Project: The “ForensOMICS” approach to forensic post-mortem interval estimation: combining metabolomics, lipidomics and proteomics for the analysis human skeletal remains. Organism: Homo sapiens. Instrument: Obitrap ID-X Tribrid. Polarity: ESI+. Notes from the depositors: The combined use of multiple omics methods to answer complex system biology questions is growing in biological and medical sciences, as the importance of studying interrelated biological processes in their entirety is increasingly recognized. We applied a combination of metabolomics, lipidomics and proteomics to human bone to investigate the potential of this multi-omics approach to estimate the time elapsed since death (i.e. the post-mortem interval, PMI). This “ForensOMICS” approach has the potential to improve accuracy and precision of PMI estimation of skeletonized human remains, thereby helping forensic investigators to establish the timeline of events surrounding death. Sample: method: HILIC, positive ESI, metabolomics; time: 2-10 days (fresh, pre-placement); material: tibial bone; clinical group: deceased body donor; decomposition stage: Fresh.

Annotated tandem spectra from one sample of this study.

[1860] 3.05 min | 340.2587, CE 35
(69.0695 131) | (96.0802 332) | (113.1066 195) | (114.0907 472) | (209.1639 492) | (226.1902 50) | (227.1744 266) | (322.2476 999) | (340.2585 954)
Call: The ion is C18H34N3O3+. Class: Lactams. Estimated probability 0.99.
Annotated peaks: 69.0695: C5H9+; 96.0802: C6H10N+; 113.1066: C6H13N2+; 114.0907: C6H12NO+; 209.1639: C12H21N2O+; 226.1902: C12H24N3O+; 227.1744: C12H23N2O2+; 322.2476: C18H32N3O2+ (loss of H2O); 340.2585: precursor

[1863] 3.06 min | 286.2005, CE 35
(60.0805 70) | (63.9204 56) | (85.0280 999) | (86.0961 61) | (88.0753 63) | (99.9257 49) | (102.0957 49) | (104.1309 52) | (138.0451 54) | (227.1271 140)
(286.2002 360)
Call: Level 3: CAR 8:1 | C15H27NO4 | [M+H]+.
Annotated peaks: 60.0805: C3H10N+; 85.0280: C4H5O2+; 86.0961: C5H12N+; 88.0753: C4H10NO+; 227.1271: C12H19O4+ (loss of C3H9N); 286.2002: precursor

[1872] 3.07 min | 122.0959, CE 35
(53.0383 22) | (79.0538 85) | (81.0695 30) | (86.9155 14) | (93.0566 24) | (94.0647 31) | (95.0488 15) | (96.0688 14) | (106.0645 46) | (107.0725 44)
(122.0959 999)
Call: The ion is C8H12N+. Estimated probability 1.00.
Annotated peaks: 53.0383: C4H5+ (loss of C4H7N); 79.0538: C6H7+ (loss of C2H5N); 81.0695: C6H9+ (loss of C2H3N); 93.0566: C6H7N+•; 94.0647: C6H8N+ (loss of C2H4); 106.0645: C7H8N+ (loss of CH4); 107.0725: C7H9N+•; 122.0959: precursor

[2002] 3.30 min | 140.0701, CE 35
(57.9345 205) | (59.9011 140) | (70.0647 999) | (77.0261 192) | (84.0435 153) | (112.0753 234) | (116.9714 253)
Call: The ion is C7H10NO2+. Possibly formed in the source. Estimated probability 1.00.
Annotated peaks: 70.0647: C4H8N+ (loss of C3H2O2); 77.0261: C5H3N+•; 84.0435: C4H6NO+ (loss of C3H4O); 112.0753: C6H10NO+ (loss of CO)

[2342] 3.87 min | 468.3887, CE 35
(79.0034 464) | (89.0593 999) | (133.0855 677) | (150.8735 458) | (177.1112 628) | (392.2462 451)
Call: Likely formula C24H50O7 ([M+NH4]+, ion C24H54NO7+). Class: Organooxygen compounds. Estimated probability 0.93.
Chance of each structure for C24H50O7 [M+NH4]+: Hexaethylene glycol monododecyl ether, CCCCCCCCCCCCOCCOCCOCCOCCOCCOCCO 46%; something else 54%

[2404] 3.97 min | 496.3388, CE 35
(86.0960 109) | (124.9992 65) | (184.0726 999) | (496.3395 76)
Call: The ion is C24H51NO7P+. Estimated probability 1.00.
Annotated peaks: 86.0960: C5H12N+; 124.9992: C2H6O4P+; 184.0726: C5H15NO4P+; 496.3395: precursor

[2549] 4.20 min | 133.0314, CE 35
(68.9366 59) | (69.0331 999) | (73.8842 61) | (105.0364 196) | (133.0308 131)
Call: The ion is C5H9O2S+. Estimated probability 0.97.
Annotated peaks: 69.0331: C4H5O+ (loss of CH4OS); 105.0364: C4H9OS+ (loss of CO); 133.0308: precursor

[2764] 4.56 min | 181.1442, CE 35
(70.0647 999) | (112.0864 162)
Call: The ion is C9H17N4+. Estimated probability 0.98.
Annotated peaks: 70.0647: C4H8N+; 112.0864: C5H10N3+ (loss of C4H7N)

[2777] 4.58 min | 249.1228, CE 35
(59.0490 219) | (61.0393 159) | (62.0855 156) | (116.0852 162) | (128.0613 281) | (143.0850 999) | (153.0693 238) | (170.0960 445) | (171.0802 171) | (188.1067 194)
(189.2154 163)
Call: Likely formula C13H16N2O3 ([M+H]+, ion C13H17N2O3+). Estimated probability 0.74.
Annotated peaks: 59.0490: C3H7O+; 128.0613: C10H8+•; 143.0850: C11H11+; 153.0693: C12H9+ (loss of CH8N2O3); 170.0960: C12H12N+ (loss of CH5NO3); 171.0802: C12H11O+ (loss of CH6N2O2); 188.1067: C12H14NO+ (loss of CH3NO2)

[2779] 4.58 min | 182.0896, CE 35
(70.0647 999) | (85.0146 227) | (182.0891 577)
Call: Likely formula C6H13N3O2 ([M+Na]+, ion C6H13N3NaO2+). This ion alone may not settle the call. Estimated probability 0.90.
Annotated peaks: 70.0647: C4H8N+; 182.0891: precursor

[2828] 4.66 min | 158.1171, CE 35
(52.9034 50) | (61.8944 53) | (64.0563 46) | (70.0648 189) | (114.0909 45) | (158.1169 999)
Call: The ion is C8H16NO2+. Estimated probability 0.99.
Annotated peaks: 70.0648: C4H8N+ (loss of C4H8O2); 114.0909: C6H12NO+ (loss of C2H4O); 158.1169: precursor

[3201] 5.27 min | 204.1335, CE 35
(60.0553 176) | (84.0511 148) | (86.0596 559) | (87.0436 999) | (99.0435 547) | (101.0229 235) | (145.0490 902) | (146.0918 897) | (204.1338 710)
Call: The ion is C8H18N3O3+. Estimated probability 0.95.
Chance of each structure for C8H17N3O3 [M+H]+: NC(N)=NCCCC(=O)OCCCO (in silico) 7%; CC(O)COC(=O)CCCN=C(N)N (in silico) 3%; something else 90%
Annotated peaks: 86.0596: C4H8NO+; 87.0436: C4H7O2+; 99.0435: C5H7O2+; 101.0229: C4H5O3+; 146.0918: C5H12N3O2+ (loss of C3H6O); 204.1338: precursor

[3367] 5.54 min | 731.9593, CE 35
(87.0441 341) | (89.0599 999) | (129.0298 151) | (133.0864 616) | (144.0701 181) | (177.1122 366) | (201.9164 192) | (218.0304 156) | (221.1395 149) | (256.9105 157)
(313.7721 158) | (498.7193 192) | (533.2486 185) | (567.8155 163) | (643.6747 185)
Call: No annotation.

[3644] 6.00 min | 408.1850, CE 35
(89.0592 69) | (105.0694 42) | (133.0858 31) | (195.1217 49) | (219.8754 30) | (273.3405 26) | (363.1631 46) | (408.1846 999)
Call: Tentative composition C17H30NO10+. Estimated probability 0.51.
Annotated peaks: 89.0592: C4H9O2+; 105.0694: C8H9+; 133.0858: C6H13O3+; 195.1217: C8H19O5+; 363.1631: C16H27O9+ (loss of CH3NO); 408.1846: precursor

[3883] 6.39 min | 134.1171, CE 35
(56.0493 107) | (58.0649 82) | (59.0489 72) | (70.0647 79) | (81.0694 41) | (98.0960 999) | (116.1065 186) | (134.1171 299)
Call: [M+H]+ of Diisopropanolamine (C6H15NO2); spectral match. CC(O)CNCC(C)O.
Annotated peaks: 56.0493: C3H6N+ (loss of C3H10O2); 58.0649: C3H8N+ (loss of C3H8O2); 59.0489: C3H7O+ (loss of C3H9NO); 70.0647: C4H8N+ (loss of C2H8O2); 81.0694: C6H9+ (loss of 2 H2O + NH3); 98.0960: C6H12N+ (loss of 2 H2O); 116.1065: C6H14NO+ (loss of H2O); 134.1171: precursor

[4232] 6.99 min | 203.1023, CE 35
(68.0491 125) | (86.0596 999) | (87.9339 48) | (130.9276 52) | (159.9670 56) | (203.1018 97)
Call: The ion is C8H15N2O4+. Class: Carboxylic acids and derivatives. Estimated probability 0.92.
Chance of each structure for C8H14N2O4 [M+H]+: Hydroxyprolyl-Alanine, CC(NC(=O)C1CC(O)CN1)C(=O)O 30%; H-Ala-Hyp-OH, CC(N)C(=O)N1CC(O)CC1C(=O)O 8%; something else 62%
Annotated peaks: 68.0491: C4H6N+; 86.0596: C4H8NO+; 203.1018: precursor

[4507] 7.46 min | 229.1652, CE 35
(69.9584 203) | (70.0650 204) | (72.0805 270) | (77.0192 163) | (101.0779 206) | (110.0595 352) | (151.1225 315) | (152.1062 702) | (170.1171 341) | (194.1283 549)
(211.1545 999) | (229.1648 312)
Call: The ion is C10H21N4O2+. Estimated probability 0.98.
Annotated peaks: 70.0650: C4H8N+; 72.0805: C4H10N+; 110.0595: C6H8NO+; 151.1225: C9H15N2+ (loss of CH6N2O2); 152.1062: C9H14NO+ (loss of CH7N3O); 170.1171: C9H16NO2+ (loss of CH5N3); 194.1283: C10H16N3O+ (loss of H2O + NH3); 211.1545: C10H19N4O+ (loss of H2O); 229.1648: precursor

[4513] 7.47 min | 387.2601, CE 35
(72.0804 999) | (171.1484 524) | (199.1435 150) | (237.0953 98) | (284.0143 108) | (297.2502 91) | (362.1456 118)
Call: Likely formula C18H34N4O5 ([M+H]+, ion C18H35N4O5+). Class: Polypeptides. Estimated probability 0.94.
Chance of each structure for C18H34N4O5 [M+H]+: CC(NC(=O)C(NC(=O)C(NC(=O)C(N)C(C)C)C(C)C)C(C)C)C(=O)O (in silico) 14%; something else 86%
Annotated peaks: 72.0804: C4H10N+; 171.1484: C9H19N2O+; 199.1435: C10H19N2O2+

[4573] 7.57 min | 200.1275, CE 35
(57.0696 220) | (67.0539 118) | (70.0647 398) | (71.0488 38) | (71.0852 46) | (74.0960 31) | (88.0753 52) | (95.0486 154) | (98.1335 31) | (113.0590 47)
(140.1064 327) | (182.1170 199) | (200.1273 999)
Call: The ion is C10H18NO3+. Estimated probability 1.00.
Annotated peaks: 57.0696: C4H9+; 67.0539: C5H7+; 70.0647: C4H8N+; 71.0488: C4H7O+; 71.0852: C5H11+; 74.0960: C4H12N+; 88.0753: C4H10NO+; 95.0486: C6H7O+; 113.0590: C6H9O2+ (loss of C4H9NO); 140.1064: C8H14NO+ (loss of C2H4O2); 182.1170: C10H16NO2+ (loss of H2O); 200.1273: precursor

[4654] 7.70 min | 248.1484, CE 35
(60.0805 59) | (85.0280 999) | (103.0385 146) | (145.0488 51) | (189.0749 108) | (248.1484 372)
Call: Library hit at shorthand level: CAR 4:0;O | C11H21NO5 | [M+H]+.
Annotated peaks: 60.0805: C3H10N+; 85.0280: C4H5O2+; 103.0385: C4H7O3+; 189.0749: C8H13O5+ (loss of C3H9N); 248.1484: precursor

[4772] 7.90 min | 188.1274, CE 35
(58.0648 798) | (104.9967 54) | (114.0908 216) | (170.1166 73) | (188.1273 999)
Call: The ion is C9H18NO3+. Estimated probability 0.99.
Annotated peaks: 58.0648: C3H8N+; 114.0908: C6H12NO+ (loss of C3H6O2); 170.1166: C9H16NO2+ (loss of H2O); 188.1273: precursor

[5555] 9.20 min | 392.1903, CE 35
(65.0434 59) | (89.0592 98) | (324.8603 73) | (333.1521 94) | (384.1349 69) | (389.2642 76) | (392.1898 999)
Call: Unassigned.

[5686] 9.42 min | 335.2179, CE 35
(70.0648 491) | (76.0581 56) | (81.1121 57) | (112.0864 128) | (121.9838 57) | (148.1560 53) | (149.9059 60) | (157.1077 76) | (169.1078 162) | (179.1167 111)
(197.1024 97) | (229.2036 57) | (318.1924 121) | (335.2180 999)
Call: Likely formula C16H26N6O2 ([M+H]+, ion C16H27N6O2+). Class: Carboxylic acids and derivatives. Estimated probability 0.95.
Chance of each structure for C16H26N6O2 [M+H]+: NC(N)=NCCCC(N)C(=O)NCC(=O)NCCc1ccccc1 (in silico) 22%; something else 78%
Annotated peaks: 70.0648: C4H8N+; 112.0864: C5H10N3+; 157.1077: C6H13N4O+; 169.1078: C7H13N4O+; 179.1167: C10H15N2O+; 197.1024: C8H13N4O2+; 335.2180: precursor

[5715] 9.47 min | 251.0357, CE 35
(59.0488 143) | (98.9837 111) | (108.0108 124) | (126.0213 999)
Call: The ion is C4H15N2O6S2+. Estimated probability 0.98.
Annotated peaks: 59.0488: C3H7O+; 108.0108: C2H6NO2S+; 126.0213: C2H8NO3S+

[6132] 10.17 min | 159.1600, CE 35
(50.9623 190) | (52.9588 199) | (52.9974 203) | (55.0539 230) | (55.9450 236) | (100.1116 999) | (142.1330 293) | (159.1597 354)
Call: The ion is C7H19N4+. Estimated probability 0.91.
Chance of each structure for C7H18N4 [M+H]+: 2-(6-aminohexyl)guanidine, NCCCCCCN=C(N)N 29%; 5-tert-butyl-4-methyl-1,2,4-triazolidin-3-amine, CN1C(N)NNC1C(C)(C)C 4%; something else 67%
Annotated peaks: 55.0539: C4H7+; 100.1116: C6H14N+ (loss of CH5N3); 142.1330: C7H16N3+ (loss of NH3); 159.1597: precursor

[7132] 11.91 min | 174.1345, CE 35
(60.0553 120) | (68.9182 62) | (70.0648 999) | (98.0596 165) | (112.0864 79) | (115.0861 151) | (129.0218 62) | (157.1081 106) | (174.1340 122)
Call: Likely formula C6H15N5O ([M+H]+, ion C6H16N5O+). Estimated probability 0.99.
Chance of each structure for C6H15N5O [M+H]+: 2-amino-5-carbamimidamidopentanimidic acid, N=C(N)NCCCC(N)C(N)=O 44%; something else 56%
Annotated peaks: 70.0648: C4H8N+; 112.0864: C5H10N3+ (loss of CH6N2O); 115.0861: C5H11N2O+ (loss of CH5N3); 157.1081: C6H13N4O+ (loss of NH3); 174.1340: precursor
